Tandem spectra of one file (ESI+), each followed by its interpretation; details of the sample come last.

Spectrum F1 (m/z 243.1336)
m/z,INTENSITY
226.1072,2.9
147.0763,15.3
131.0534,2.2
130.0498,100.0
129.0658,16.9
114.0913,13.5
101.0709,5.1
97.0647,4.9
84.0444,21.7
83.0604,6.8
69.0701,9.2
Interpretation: C11H19N2O4+; most likely C11H18N2O4 as [M+H]+. No structure assigned. Likely class: Carboxylic acids and derivatives. RT = 1.9 min.
Annotated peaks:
  69.0701: C5H9+
  83.0604: C4H7N2+
  84.0444: C4H6NO+
  97.0647: C6H9O+
  101.0709: C4H9N2O+
  114.0913: C6H12NO+
  129.0658: C5H9N2O2+
  130.0498: C5H8NO3+
  147.0763: C5H11N2O3+ (loss of C6H8O)

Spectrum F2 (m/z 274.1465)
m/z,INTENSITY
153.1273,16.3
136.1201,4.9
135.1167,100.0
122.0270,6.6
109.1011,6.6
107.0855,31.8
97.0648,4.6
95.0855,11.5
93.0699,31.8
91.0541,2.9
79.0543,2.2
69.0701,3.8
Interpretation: The ion is C13H24NO3S+. RT = 1.8 min.
Annotated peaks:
  93.0699: C7H9+
  95.0855: C7H11+
  97.0648: C6H9O+
  107.0855: C8H11+
  109.1011: C8H13+
  122.0270: C3H8NO2S+
  135.1167: C10H15+
  153.1273: C10H17O+

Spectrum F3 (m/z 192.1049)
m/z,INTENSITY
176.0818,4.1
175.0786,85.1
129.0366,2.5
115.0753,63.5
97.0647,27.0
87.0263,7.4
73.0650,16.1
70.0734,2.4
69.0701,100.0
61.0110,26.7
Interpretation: The ion is C8H18NO2S+. RT = 1.6 min.
Annotated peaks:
  61.0110: C2H5S+
  69.0701: C5H9+
  73.0650: C4H9O+
  87.0263: C4H7S+
  97.0647: C6H9O+ (loss of C2H9NOS)
  115.0753: C6H11O2+ (loss of C2H7NS)
  175.0786: C8H15O2S+ (loss of NH3)

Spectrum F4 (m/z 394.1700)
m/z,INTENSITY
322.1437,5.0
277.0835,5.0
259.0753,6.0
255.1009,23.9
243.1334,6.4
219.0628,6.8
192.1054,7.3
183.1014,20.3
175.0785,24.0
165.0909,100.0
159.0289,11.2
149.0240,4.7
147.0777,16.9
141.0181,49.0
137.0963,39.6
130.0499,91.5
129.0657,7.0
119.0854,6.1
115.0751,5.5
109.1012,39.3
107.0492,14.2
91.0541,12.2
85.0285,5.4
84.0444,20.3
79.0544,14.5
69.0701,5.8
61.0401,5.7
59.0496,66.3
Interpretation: The ion is C16H28NO10+. RT = 1.7 min.
Annotated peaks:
  59.0496: C3H7O+
  69.0701: C5H9+
  79.0544: C6H7+
  85.0285: C4H5O2+
  91.0541: C7H7+
  107.0492: C7H7O+
  109.1012: C8H13+
  115.0751: C6H11O2+
  119.0854: C9H11+
  137.0963: C9H13O+
  141.0181: C6H5O4+
  149.0240: C8H5O3+
  159.0289: C6H7O5+
  165.0909: C10H13O2+
  183.1014: C10H15O3+

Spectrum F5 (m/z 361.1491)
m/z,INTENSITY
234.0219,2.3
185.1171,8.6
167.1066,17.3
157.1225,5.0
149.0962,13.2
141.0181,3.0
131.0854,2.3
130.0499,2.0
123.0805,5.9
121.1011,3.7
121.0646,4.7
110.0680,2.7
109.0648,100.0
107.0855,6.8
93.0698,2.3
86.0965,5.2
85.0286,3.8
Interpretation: C16H25O9+; most likely C16H24O9 as [M+H]+. No structure assigned. RT = 1.7 min.
Annotated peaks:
  107.0855: C8H11+
  109.0648: C7H9O+
  121.0646: C8H9O+
  123.0805: C8H11O+
  149.0962: C10H13O+
  157.1225: C9H17O2+
  167.1066: C10H15O2+
  185.1171: C10H17O3+

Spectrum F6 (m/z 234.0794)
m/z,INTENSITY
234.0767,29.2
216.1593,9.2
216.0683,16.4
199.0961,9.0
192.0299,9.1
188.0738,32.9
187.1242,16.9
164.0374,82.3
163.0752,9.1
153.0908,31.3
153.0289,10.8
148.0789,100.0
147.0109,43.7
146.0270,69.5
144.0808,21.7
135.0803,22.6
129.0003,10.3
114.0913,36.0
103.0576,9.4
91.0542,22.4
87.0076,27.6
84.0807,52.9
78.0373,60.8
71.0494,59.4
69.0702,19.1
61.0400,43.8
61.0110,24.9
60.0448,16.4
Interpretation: The ion is C9H16NO4S+. Likely class: Fatty Acyls. RT = 1.9 min.
Annotated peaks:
  60.0448: C2H6NO+
  61.0110: C2H5S+
  69.0702: C5H9+
  71.0494: C4H7O+
  78.0373: C2H8NS+
  84.0807: C5H10N+
  87.0076: C3H3O3+
  91.0542: C7H7+
  103.0576: C5H11S+
  114.0913: C6H12NO+
  129.0003: C5H5O2S+
  135.0803: C9H11O+ (loss of H5NO3S)
  146.0270: C5H8NO2S+ (loss of C4H8O2)
  147.0109: C5H7O3S+ (loss of C4H9NO)
  148.0789: C6H14NOS+ (loss of C3H2O3)
  153.0908: C9H13O2+ (loss of H3NO2S)
  164.0374: C5H10NO3S+ (loss of C4H6O)
  188.0738: C8H14NO2S+ (loss of CH2O2)
  216.0683: C9H14NO3S+ (loss of H2O)
  234.0767: C9H16NO4S+ precursor

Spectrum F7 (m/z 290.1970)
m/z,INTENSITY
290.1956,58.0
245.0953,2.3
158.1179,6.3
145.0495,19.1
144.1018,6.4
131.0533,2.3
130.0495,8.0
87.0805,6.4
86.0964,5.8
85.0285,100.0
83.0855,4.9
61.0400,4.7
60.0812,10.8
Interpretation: CAR 7:0;O, C14H27NO5, [M+H]+; acylcarnitine by its class-specific fragments. RT = 1.7 min.
Annotated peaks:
  60.0812: C3H10N+
  83.0855: C6H11+
  85.0285: C4H5O2+
  86.0964: C5H12N+
  87.0805: C5H11O+
  130.0495: C5H8NO3+
  144.1018: C7H14NO2+
  145.0495: C6H9O4+
  158.1179: C8H16NO2+
  290.1956: C14H28NO5+ precursor

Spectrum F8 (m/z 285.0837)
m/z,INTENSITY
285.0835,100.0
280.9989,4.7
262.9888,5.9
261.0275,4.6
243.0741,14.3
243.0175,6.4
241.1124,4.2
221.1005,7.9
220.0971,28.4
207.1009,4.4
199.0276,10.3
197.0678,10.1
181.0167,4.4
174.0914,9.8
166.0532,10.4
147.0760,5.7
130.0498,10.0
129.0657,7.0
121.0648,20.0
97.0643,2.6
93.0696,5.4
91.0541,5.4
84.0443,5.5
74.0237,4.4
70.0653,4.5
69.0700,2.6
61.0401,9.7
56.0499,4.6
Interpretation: C13H14N2NaO4+; most likely C13H14N2O4 as [M+Na]+. No structure assigned. Likely class: Indoles and derivatives. Another ion of the same compound would help confirm this. RT = 1.9 min.
Annotated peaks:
  56.0499: C3H6N+
  69.0700: C5H9+
  70.0653: C4H8N+
  74.0237: C2H4NO2+
  84.0443: C4H6NO+
  91.0541: C7H7+
  93.0696: C7H9+
  97.0643: C6H9O+
  121.0648: C8H9O+
  129.0657: C5H9N2O2+
  130.0498: C5H8NO3+
  147.0760: C5H11N2O3+
  166.0532: C11H6N2+•
  174.0914: C11H12NO+
  197.0678: C10H10N2NaO+ (loss of C3H4O3)
  220.0971: C12H14NO3+ (loss of CNNaO)
  243.0741: C11H12N2NaO3+ (loss of C2H2O)
  285.0835: C13H14N2NaO4+ precursor

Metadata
Organism or sample type: Homo sapiens
Acquired on: Q Exactive
Preparation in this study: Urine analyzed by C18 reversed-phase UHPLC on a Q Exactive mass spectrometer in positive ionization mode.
Clinical group: type 1 diabetes
Method: C18 RP-UHPLC positive mode, Q Exactive
Material: urine
Project: SEED Grants - - Urine
Tags: GNPS, Urine, SEED Grants, Metabolomics
